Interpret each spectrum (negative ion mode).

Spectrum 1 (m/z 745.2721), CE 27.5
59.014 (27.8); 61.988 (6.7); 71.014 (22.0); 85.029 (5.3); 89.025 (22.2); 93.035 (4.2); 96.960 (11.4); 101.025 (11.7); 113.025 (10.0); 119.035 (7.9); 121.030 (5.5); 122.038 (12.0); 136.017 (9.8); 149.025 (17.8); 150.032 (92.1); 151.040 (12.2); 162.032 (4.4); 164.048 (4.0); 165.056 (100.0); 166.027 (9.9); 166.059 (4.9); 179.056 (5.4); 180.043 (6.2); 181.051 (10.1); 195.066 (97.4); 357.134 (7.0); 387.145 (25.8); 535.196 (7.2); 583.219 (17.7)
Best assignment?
Likely formula C37H46O16 ([M-H]-, ion C37H45O16-). Class: Lignan glycosides. Estimated probability 0.98.
Peak assignments: 59.014 C2H3O2-; 71.014 C3H3O2-; 85.029 C4H5O2-; 89.025 C3H5O3-; 93.035 C6H5O-; 101.025 C4H5O3-; 113.025 C5H5O3-; 119.035 C4H7O4-; 121.030 C7H5O2-; 122.038 C7H6O2-•; 149.025 C8H5O3-; 150.032 C8H6O3-•; 151.040 C8H7O3-; 165.056 C9H9O3-; 179.056 C6H11O6-; 181.051 C9H9O4-; 195.066 C10H11O4-; 387.145 C21H23O7-; 583.219 C31H35O11- (loss of C6H10O5)

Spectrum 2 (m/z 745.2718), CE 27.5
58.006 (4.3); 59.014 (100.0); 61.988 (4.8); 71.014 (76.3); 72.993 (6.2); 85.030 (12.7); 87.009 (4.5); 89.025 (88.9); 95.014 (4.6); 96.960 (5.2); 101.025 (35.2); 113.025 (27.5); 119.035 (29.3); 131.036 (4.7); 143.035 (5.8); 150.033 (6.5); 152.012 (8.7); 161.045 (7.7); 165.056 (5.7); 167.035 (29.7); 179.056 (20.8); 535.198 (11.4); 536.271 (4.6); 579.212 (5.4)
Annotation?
Likely formula C37H46O16 ([M-H]-, ion C37H45O16-). Estimated probability 0.95.
Peak assignments: 59.014 C2H3O2-; 71.014 C3H3O2-; 72.993 C2HO3-; 85.030 C4H5O2-; 87.009 C3H3O3-; 89.025 C3H5O3-; 95.014 C5H3O2-; 101.025 C4H5O3-; 113.025 C5H5O3-; 119.035 C4H7O4-; 131.036 C5H7O4-; 143.035 C6H7O4-; 161.045 C6H9O5-; 165.056 C9H9O3-; 167.035 C8H7O4-; 179.056 C6H11O6-; 535.198 C30H31O9-

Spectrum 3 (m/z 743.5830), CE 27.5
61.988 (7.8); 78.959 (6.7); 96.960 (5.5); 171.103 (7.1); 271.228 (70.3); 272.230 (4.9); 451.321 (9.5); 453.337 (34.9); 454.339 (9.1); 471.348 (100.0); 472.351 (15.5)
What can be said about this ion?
Unknown.

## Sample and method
Organism listed for the study: Ilex latifolia
Instrument: Q Exactive
Data set: Reference metabolome of Ilex latifolia, several tissues, redundant spectra removed
